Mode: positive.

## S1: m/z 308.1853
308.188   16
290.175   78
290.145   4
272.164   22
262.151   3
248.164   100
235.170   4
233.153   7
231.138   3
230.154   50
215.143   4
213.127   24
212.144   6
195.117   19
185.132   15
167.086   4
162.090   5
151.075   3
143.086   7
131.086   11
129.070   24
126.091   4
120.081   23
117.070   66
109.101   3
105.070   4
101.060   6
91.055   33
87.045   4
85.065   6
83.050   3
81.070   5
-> Ion C17H26NO4+, likely [M+H]+ of C17H25NO4; structure open. (p = 0.92). tR 5.8 min.
Annotated peaks: 308.188 C17H26NO4+ (precursor); 290.175 C17H24NO3+ (loss of H2O); 272.164 C17H22NO2+ (loss of 2 H2O); 248.164 C15H22NO2+ (loss of C2H4O2); 233.153 C15H21O2+ (loss of C2H5NO2); 230.154 C15H20NO+ (loss of C2H6O3); 213.127 C15H17O+ (loss of C2H9NO3); 212.144 C15H18N+ (loss of C2H8O4); 195.117 C15H15+; 185.132 C14H17+; 167.086 C13H11+; 143.086 C11H11+; 131.086 C10H11+; 129.070 C10H9+; 120.081 C8H10N+; 117.070 C9H9+; 105.070 C8H9+; 101.060 C5H9O2+; 91.055 C7H7+; 85.065 C5H9O+; 81.070 C6H9+

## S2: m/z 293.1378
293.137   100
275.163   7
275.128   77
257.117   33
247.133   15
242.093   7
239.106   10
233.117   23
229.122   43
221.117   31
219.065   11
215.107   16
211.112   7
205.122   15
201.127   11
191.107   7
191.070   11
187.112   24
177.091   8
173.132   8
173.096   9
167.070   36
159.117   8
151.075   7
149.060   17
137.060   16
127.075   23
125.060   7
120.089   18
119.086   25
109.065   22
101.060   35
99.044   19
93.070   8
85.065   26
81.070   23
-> Composition C16H21O5+; not identified further. (p = 1.00). tR 5.9 min.
Annotated peaks: 293.137 C16H21O5+ (precursor); 275.128 C16H19O4+ (loss of H2O); 257.117 C16H17O3+ (loss of 2 H2O); 247.133 C15H19O3+ (loss of CH2O2); 239.106 C16H15O2+ (loss of 3 H2O); 233.117 C14H17O3+ (loss of C2H4O2); 229.122 C15H17O2+ (loss of CH2O2 + H2O); 221.117 C13H17O3+ (loss of C3H4O2); 219.065 C12H11O4+ (loss of C4H10O); 215.107 C14H15O2+ (loss of C2H6O3); 211.112 C15H15O+ (loss of CH6O4); 205.122 C13H17O2+ (loss of C3H4O3); 201.127 C14H17O+ (loss of C2H4O4); 191.107 C12H15O2+; 191.070 C11H11O3+; 187.112 C13H15O+; 177.091 C11H13O2+; 173.132 C13H17+; 173.096 C12H13O+; 167.070 C9H11O3+; 159.117 C12H15+; 151.075 C9H11O2+; 149.060 C9H9O2+; 137.060 C8H9O2+; 127.075 C7H11O2+; 125.060 C7H9O2+; 119.086 C9H11+; 109.065 C7H9O+; 101.060 C5H9O2+; 99.044 C5H7O2+; 93.070 C7H9+; 85.065 C5H9O+; 81.070 C6H9+

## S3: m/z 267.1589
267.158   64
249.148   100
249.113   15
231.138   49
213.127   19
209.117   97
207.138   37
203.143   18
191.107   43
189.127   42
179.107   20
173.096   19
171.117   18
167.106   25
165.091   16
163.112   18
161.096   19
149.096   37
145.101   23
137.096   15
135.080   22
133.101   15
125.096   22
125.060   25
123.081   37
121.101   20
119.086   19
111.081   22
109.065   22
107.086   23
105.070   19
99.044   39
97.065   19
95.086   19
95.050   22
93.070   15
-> Composition C15H23O4+; not identified further. (p = 1.00). tR 5.3 min.
Annotated peaks: 267.158 C15H23O4+ (precursor); 249.148 C15H21O3+ (loss of H2O); 231.138 C15H19O2+ (loss of 2 H2O); 213.127 C15H17O+ (loss of 3 H2O); 209.117 C12H17O3+ (loss of C3H6O); 207.138 C13H19O2+ (loss of C2H4O2); 203.143 C14H19O+ (loss of CH2O2 + H2O); 191.107 C12H15O2+ (loss of C3H8O2); 189.127 C13H17O+ (loss of C2H6O3); 179.107 C11H15O2+ (loss of C4H8O2); 173.096 C12H13O+ (loss of C3H10O3); 171.117 C13H15+ (loss of C2H8O4); 167.106 C10H15O2+; 165.091 C10H13O2+; 163.112 C11H15O+; 161.096 C11H13O+; 149.096 C10H13O+; 145.101 C11H13+; 137.096 C9H13O+; 135.080 C9H11O+; 133.101 C10H13+; 125.096 C8H13O+; 125.060 C7H9O2+; 123.081 C8H11O+; 121.101 C9H13+; 119.086 C9H11+; 111.081 C7H11O+; 109.065 C7H9O+; 107.086 C8H11+; 105.070 C8H9+; 99.044 C5H7O2+; 97.065 C6H9O+; 95.086 C7H11+; 95.050 C6H7O+; 93.070 C7H9+

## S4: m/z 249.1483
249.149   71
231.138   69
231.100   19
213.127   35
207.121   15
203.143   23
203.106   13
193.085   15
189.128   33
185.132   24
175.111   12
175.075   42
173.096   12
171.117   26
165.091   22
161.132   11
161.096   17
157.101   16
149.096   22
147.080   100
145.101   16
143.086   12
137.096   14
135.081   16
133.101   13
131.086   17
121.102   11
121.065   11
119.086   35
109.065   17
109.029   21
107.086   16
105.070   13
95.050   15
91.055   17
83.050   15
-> Composition C15H21O3+; not identified further. (p = 1.00). tR 5.3 min.
Annotated peaks: 249.149 C15H21O3+ (precursor); 231.138 C15H19O2+ (loss of H2O); 213.127 C15H17O+ (loss of 2 H2O); 203.143 C14H19O+ (loss of CH2O2); 203.106 C13H15O2+ (loss of C2H6O); 193.085 C11H13O3+ (loss of C4H8); 189.128 C13H17O+ (loss of C2H4O2); 185.132 C14H17+ (loss of CH2O2 + H2O); 175.111 C12H15O+ (loss of C3H6O2); 175.075 C11H11O2+ (loss of C4H10O); 173.096 C12H13O+ (loss of C3H8O2); 171.117 C13H15+ (loss of C2H6O3); 165.091 C10H13O2+ (loss of C5H8O); 161.132 C12H17+ (loss of C3H4O3); 161.096 C11H13O+ (loss of C4H8O2); 157.101 C12H13+ (loss of C3H8O3); 149.096 C10H13O+; 147.080 C10H11O+; 145.101 C11H13+; 143.086 C11H11+; 137.096 C9H13O+; 135.081 C9H11O+; 133.101 C10H13+; 131.086 C10H11+; 121.102 C9H13+; 121.065 C8H9O+; 119.086 C9H11+; 109.065 C7H9O+; 109.029 C6H5O2+; 107.086 C8H11+; 105.070 C8H9+; 95.050 C6H7O+; 91.055 C7H7+; 83.050 C5H7O+

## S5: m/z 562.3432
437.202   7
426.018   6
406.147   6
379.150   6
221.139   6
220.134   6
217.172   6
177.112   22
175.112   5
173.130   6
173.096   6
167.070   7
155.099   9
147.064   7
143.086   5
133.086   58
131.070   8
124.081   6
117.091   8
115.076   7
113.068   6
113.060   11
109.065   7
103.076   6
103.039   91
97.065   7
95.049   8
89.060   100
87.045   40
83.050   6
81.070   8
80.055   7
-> Ion C24H52NO13+, likely [M+NH4]+ of C24H48O13; structure open. (p = 0.94). tR 5.8 min.
Chance of each structure for C24H48O13 [M+NH4]+: 0.19 CCOC(=O)COCCOCCOCCOCCOCCOCCOCCOCCOCCOCCO (in silico); 0.03 COC(=O)CCOCCOCCOCCOCCOCCOCCOCCOCCOCCOCCO; 0.78 something else
Annotated peaks: 221.139 C10H21O5+; 220.134 C13H18NO2+; 177.112 C8H17O4+; 175.112 C12H15O+; 173.096 C12H13O+; 167.070 C9H11O3+; 143.086 C11H11+; 133.086 C6H13O3+; 131.070 C6H11O3+; 117.091 C6H13O2+; 115.076 C6H11O2+; 113.060 C6H9O2+; 109.065 C7H9O+; 103.076 C5H11O2+; 103.039 C4H7O3+; 97.065 C6H9O+; 95.049 C6H7O+; 89.060 C4H9O2+; 87.045 C4H7O2+; 81.070 C6H9+

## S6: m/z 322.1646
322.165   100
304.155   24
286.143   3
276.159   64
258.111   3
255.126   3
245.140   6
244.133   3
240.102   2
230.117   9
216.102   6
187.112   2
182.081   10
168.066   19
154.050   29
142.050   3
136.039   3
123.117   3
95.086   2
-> Ion C17H24NO5+, likely [M+H]+ of C17H23NO5; structure open. (p = 0.98). tR 5.3 min.
Annotated peaks: 322.165 C17H24NO5+ (precursor); 304.155 C17H22NO4+ (loss of H2O); 286.143 C17H20NO3+ (loss of 2 H2O); 276.159 C16H22NO3+ (loss of CH2O2); 244.133 C15H18NO2+ (loss of C2H6O3); 230.117 C14H16NO2+ (loss of C3H8O3); 216.102 C13H14NO2+; 182.081 C9H12NO3+; 168.066 C8H10NO3+; 154.050 C7H8NO3+; 142.050 C6H8NO3+; 136.039 C7H6NO2+; 123.117 C9H15+

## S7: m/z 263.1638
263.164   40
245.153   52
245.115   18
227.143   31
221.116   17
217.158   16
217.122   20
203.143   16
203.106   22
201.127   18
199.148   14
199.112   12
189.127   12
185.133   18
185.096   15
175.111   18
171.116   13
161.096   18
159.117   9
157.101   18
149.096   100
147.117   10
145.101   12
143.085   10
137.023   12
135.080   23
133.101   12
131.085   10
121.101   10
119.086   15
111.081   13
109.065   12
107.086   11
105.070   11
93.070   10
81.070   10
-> Composition C16H23O3+; not identified further. (p = 1.00). tR 6.0 min.
Chance of each structure for C16H24O4 [M+H-H2O]+: 0.16 CC1CCCC=CC2CC(O)CC2C(O)C=CC(=O)O1; 0.84 something else
Annotated peaks: 263.164 C16H23O3+ (precursor); 245.153 C16H21O2+ (loss of H2O); 227.143 C16H19O+ (loss of 2 H2O); 217.122 C14H17O2+ (loss of C2H6O); 203.143 C14H19O+ (loss of C2H4O2); 203.106 C13H15O2+ (loss of C3H8O); 201.127 C14H17O+ (loss of C2H6O2); 199.148 C15H19+ (loss of CH2O2 + H2O); 199.112 C14H15O+ (loss of C2H8O2); 189.127 C13H17O+ (loss of C3H6O2); 185.133 C14H17+ (loss of C2H6O3); 185.096 C13H13O+ (loss of C3H10O2); 175.111 C12H15O+ (loss of C4H8O2); 171.116 C13H15+ (loss of C3H8O3); 161.096 C11H13O+; 159.117 C12H15+; 157.101 C12H13+; 149.096 C10H13O+; 147.117 C11H15+; 145.101 C11H13+; 143.085 C11H11+; 137.023 C7H5O3+; 135.080 C9H11O+; 133.101 C10H13+; 131.085 C10H11+; 121.101 C9H13+; 119.086 C9H11+; 111.081 C7H11O+; 109.065 C7H9O+; 107.086 C8H11+; 105.070 C8H9+; 93.070 C7H9+; 81.070 C6H9+

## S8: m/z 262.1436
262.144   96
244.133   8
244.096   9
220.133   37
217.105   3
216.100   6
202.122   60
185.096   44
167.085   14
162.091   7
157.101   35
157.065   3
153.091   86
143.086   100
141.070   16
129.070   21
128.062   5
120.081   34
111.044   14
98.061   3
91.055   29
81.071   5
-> Composition C15H20NO3+; not identified further. (p = 1.00). tR 5.4 min.
Annotated peaks: 262.144 C15H20NO3+ (precursor); 220.133 C13H18NO2+ (loss of C2H2O); 202.122 C13H16NO+ (loss of C2H4O2); 185.096 C13H13O+ (loss of C2H7NO2); 167.085 C13H11+ (loss of C2H9NO3); 162.091 C10H12NO+; 157.101 C12H13+; 153.091 C9H13O2+; 143.086 C11H11+; 141.070 C11H9+; 129.070 C10H9+; 120.081 C8H10N+; 111.044 C6H7O2+; 91.055 C7H7+; 81.071 C6H9+

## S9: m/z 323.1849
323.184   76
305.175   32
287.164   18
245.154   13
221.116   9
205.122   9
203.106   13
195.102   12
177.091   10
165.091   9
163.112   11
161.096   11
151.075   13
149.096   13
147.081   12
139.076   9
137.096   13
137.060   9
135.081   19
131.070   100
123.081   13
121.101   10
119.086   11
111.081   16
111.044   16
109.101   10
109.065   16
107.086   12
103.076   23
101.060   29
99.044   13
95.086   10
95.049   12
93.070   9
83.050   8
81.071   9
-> Composition C18H27O5+; not identified further. (p = 0.99). tR 5.7 min.
Annotated peaks: 323.184 C18H27O5+ (precursor); 305.175 C18H25O4+ (loss of H2O); 287.164 C18H23O3+ (loss of 2 H2O); 245.154 C16H21O2+ (loss of C2H6O3); 205.122 C13H17O2+; 195.102 C11H15O3+; 177.091 C11H13O2+; 165.091 C10H13O2+; 163.112 C11H15O+; 161.096 C11H13O+; 151.075 C9H11O2+; 149.096 C10H13O+; 147.081 C10H11O+; 139.076 C8H11O2+; 137.096 C9H13O+; 137.060 C8H9O2+; 135.081 C9H11O+; 131.070 C6H11O3+; 123.081 C8H11O+; 121.101 C9H13+; 119.086 C9H11+; 111.081 C7H11O+; 111.044 C6H7O2+; 109.101 C8H13+; 109.065 C7H9O+; 107.086 C8H11+; 103.076 C5H11O2+; 101.060 C5H9O2+; 99.044 C5H7O2+; 95.086 C7H11+; 95.049 C6H7O+; 93.070 C7H9+; 83.050 C5H7O+; 81.071 C6H9+

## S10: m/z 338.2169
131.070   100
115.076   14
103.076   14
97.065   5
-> Ion C15H32NO7+, likely [M+NH4]+ of C15H28O7; structure open. (p = 0.93). tR 5.7 min.
Annotated peaks: 131.070 C6H11O3+; 115.076 C6H11O2+; 103.076 C5H11O2+; 97.065 C6H9O+

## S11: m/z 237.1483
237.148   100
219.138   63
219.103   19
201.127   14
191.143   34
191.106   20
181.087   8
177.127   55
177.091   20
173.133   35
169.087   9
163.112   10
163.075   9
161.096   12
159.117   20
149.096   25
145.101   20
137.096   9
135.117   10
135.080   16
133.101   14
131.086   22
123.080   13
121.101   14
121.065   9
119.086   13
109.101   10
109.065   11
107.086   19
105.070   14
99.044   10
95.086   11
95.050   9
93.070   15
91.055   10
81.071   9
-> Composition C14H21O3+; not identified further. (p = 1.00). tR 5.9 min.
Annotated peaks: 237.148 C14H21O3+ (precursor); 219.138 C14H19O2+ (loss of H2O); 201.127 C14H17O+ (loss of 2 H2O); 191.143 C13H19O+ (loss of CH2O2); 191.106 C12H15O2+ (loss of C2H6O); 181.087 C10H13O3+ (loss of C4H8); 177.127 C12H17O+ (loss of C2H4O2); 177.091 C11H13O2+ (loss of C3H8O); 173.133 C13H17+ (loss of CH2O2 + H2O); 163.112 C11H15O+ (loss of C3H6O2); 163.075 C10H11O2+ (loss of C4H10O); 161.096 C11H13O+ (loss of C3H8O2); 159.117 C12H15+ (loss of C2H6O3); 149.096 C10H13O+ (loss of C4H8O2); 145.101 C11H13+ (loss of C3H8O3); 137.096 C9H13O+; 135.117 C10H15+; 135.080 C9H11O+; 133.101 C10H13+; 131.086 C10H11+; 123.080 C8H11O+; 121.101 C9H13+; 121.065 C8H9O+; 119.086 C9H11+; 109.101 C8H13+; 109.065 C7H9O+; 107.086 C8H11+; 105.070 C8H9+; 99.044 C5H7O2+; 95.086 C7H11+; 95.050 C6H7O+; 93.070 C7H9+; 91.055 C7H7+; 81.071 C6H9+

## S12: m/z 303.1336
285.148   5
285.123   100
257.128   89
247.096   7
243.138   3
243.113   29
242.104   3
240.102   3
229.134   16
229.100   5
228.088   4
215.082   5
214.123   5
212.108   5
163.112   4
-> Ion C16H19N2O4+, likely [M+H]+ of C16H18N2O4; structure open. (p = 0.95). tR 5.8 min.
Chance of each structure for C16H18N2O4 [M+H]+: 0.38 C=CC1=C(C)C(=CC2=C(C)C(CCC(=O)O)C(=O)N2)NC1=O; 0.35 C=CC1=C(C)C(=O)NC1=CC1=C(C)C(CCC(=O)O)C(=O)N1; 0.27 something else
Annotated peaks: 285.123 C16H17N2O3+ (loss of H2O); 257.128 C15H17N2O2+ (loss of CH2O2); 247.096 C14H15O4+ (loss of C2H4N2); 243.113 C14H15N2O2+ (loss of C2H4O2); 229.134 C14H17N2O+ (loss of C2H2O3); 215.082 C12H11N2O2+ (loss of C4H8O2); 214.123 C14H16NO+ (loss of C2H3NO3); 212.108 C14H14NO+ (loss of C2H5NO3)

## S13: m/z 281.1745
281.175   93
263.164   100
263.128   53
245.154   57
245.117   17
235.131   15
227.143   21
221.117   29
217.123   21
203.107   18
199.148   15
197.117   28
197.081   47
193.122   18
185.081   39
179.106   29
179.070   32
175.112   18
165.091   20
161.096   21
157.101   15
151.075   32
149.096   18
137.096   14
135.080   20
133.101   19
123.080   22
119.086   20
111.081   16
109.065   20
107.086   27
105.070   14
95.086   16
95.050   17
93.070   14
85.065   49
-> Composition C16H25O4+; not identified further. (p = 0.99). tR 5.7 min.
Annotated peaks: 281.175 C16H25O4+ (precursor); 263.164 C16H23O3+ (loss of H2O); 245.154 C16H21O2+ (loss of 2 H2O); 227.143 C16H19O+ (loss of 3 H2O); 221.117 C13H17O3+ (loss of C3H8O); 217.123 C14H17O2+ (loss of C2H8O2); 203.107 C13H15O2+ (loss of C3H10O2); 199.148 C15H19+ (loss of CH6O4); 197.117 C11H17O3+ (loss of C5H8O); 197.081 C10H13O4+ (loss of C6H12); 193.122 C12H17O2+ (loss of C4H8O2); 185.081 C9H13O4+ (loss of C7H12); 179.106 C11H15O2+; 179.070 C10H11O3+; 175.112 C12H15O+; 165.091 C10H13O2+; 161.096 C11H13O+; 151.075 C9H11O2+; 149.096 C10H13O+; 137.096 C9H13O+; 135.080 C9H11O+; 133.101 C10H13+; 123.080 C8H11O+; 119.086 C9H11+; 111.081 C7H11O+; 109.065 C7H9O+; 107.086 C8H11+; 105.070 C8H9+; 95.086 C7H11+; 95.050 C6H7O+; 93.070 C7H9+; 85.065 C5H9O+

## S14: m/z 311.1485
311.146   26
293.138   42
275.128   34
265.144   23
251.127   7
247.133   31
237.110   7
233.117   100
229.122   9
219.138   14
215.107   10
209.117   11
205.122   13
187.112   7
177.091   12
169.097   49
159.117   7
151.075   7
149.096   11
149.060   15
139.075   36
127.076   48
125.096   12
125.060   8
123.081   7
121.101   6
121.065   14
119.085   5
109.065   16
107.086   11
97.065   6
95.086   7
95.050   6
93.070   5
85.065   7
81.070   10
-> Ion C16H23O6+, likely [M+H]+ of C16H22O6; structure open. (p = 0.92). tR 5.7 min.
Annotated peaks: 311.146 C16H23O6+ (precursor); 293.138 C16H21O5+ (loss of H2O); 275.128 C16H19O4+ (loss of 2 H2O); 265.144 C15H21O4+ (loss of CH2O2); 247.133 C15H19O3+ (loss of CH2O2 + H2O); 233.117 C14H17O3+ (loss of C2H6O3); 229.122 C15H17O2+ (loss of CH6O4); 219.138 C14H19O2+ (loss of C2H4O4); 215.107 C14H15O2+ (loss of C2H8O4); 209.117 C12H17O3+; 205.122 C13H17O2+; 187.112 C13H15O+; 177.091 C11H13O2+; 159.117 C12H15+; 151.075 C9H11O2+; 149.096 C10H13O+; 149.060 C9H9O2+; 139.075 C8H11O2+; 127.076 C7H11O2+; 125.096 C8H13O+; 125.060 C7H9O2+; 123.081 C8H11O+; 121.101 C9H13+; 121.065 C8H9O+; 119.085 C9H11+; 109.065 C7H9O+; 107.086 C8H11+; 97.065 C6H9O+; 95.086 C7H11+; 95.050 C6H7O+; 93.070 C7H9+; 85.065 C5H9O+; 81.070 C6H9+

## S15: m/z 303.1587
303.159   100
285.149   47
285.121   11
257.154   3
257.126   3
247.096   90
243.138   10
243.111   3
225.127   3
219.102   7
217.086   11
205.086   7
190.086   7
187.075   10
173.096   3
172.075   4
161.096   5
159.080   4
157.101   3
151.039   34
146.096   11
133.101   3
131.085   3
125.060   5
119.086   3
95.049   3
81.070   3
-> Composition C18H23O4+; not identified further. (p = 0.99). tR 5.6 min.
Annotated peaks: 303.159 C18H23O4+ (precursor); 285.149 C18H21O3+ (loss of H2O); 247.096 C14H15O4+ (loss of C4H8); 243.138 C16H19O2+ (loss of C2H4O2); 219.102 C13H15O3+ (loss of C5H8O); 217.086 C13H13O3+ (loss of C5H10O); 205.086 C12H13O3+ (loss of C6H10O); 187.075 C12H11O2+; 161.096 C11H13O+; 159.080 C11H11O+; 151.039 C8H7O3+; 125.060 C7H9O2+

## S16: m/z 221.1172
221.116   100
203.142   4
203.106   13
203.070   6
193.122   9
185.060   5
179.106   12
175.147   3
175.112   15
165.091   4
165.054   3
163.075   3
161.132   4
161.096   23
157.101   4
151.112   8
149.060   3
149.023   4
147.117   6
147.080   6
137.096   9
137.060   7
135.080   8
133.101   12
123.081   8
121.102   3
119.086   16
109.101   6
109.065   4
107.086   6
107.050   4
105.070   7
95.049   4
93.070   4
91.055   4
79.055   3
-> Composition C13H17O3+; not identified further. (p = 1.00). tR 5.4 min.
Annotated peaks: 221.116 C13H17O3+ (precursor); 193.122 C12H17O2+ (loss of CO); 179.106 C11H15O2+ (loss of C2H2O); 175.112 C12H15O+ (loss of CH2O2); 165.091 C10H13O2+ (loss of C3H4O); 165.054 C9H9O3+ (loss of C4H8); 163.075 C10H11O2+ (loss of C3H6O); 161.096 C11H13O+ (loss of C2H4O2); 157.101 C12H13+ (loss of CH2O2 + H2O); 151.112 C10H15O+ (loss of C3H2O2); 149.060 C9H9O2+ (loss of C4H8O); 149.023 C8H5O3+ (loss of C5H12); 147.117 C11H15+ (loss of C2H2O3); 147.080 C10H11O+ (loss of C3H6O2); 137.096 C9H13O+ (loss of C4H4O2); 137.060 C8H9O2+ (loss of C5H8O); 135.080 C9H11O+ (loss of C4H6O2); 133.101 C10H13+ (loss of C3H4O3); 123.081 C8H11O+ (loss of C5H6O2); 121.102 C9H13+; 119.086 C9H11+; 109.101 C8H13+; 109.065 C7H9O+; 107.086 C8H11+; 107.050 C7H7O+; 105.070 C8H9+; 95.049 C6H7O+; 93.070 C7H9+; 91.055 C7H7+; 79.055 C6H7+

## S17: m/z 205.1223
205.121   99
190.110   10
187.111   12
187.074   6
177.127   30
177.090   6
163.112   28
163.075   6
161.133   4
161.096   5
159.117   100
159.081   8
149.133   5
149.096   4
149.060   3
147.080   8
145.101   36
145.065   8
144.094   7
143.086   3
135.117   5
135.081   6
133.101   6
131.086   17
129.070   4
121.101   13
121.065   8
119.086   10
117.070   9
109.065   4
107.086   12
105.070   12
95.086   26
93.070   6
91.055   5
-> Not annotated. tR 5.5 min.

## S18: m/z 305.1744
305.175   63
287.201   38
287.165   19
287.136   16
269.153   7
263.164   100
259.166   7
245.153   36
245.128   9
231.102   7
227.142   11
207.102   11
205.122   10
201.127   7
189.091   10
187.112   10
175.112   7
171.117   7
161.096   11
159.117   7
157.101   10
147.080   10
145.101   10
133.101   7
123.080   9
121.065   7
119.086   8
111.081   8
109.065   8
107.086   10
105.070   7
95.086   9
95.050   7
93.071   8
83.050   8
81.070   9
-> Composition C18H25O4+; not identified further. (p = 1.00). tR 5.4 min.
Annotated peaks: 305.175 C18H25O4+ (precursor); 287.165 C18H23O3+ (loss of H2O); 263.164 C16H23O3+ (loss of C2H2O); 231.102 C14H15O3+ (loss of C4H10O); 207.102 C12H15O3+ (loss of C6H10O); 205.122 C13H17O2+; 201.127 C14H17O+; 189.091 C12H13O2+; 187.112 C13H15O+; 175.112 C12H15O+; 171.117 C13H15+; 161.096 C11H13O+; 159.117 C12H15+; 157.101 C12H13+; 147.080 C10H11O+; 145.101 C11H13+; 133.101 C10H13+; 123.080 C8H11O+; 121.065 C8H9O+; 119.086 C9H11+; 111.081 C7H11O+; 109.065 C7H9O+; 107.086 C8H11+; 105.070 C8H9+; 95.086 C7H11+; 95.050 C6H7O+; 93.071 C7H9+; 83.050 C5H7O+; 81.070 C6H9+

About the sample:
Source given for the study: environmental samples
MS platform: Q Exactive
Preparation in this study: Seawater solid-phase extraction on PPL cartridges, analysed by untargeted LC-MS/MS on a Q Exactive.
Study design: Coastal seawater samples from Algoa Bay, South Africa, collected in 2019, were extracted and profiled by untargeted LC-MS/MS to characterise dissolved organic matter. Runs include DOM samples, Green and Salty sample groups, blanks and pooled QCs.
Extract: PPL solid-phase extraction
Material: coastal sea water DOM
Title: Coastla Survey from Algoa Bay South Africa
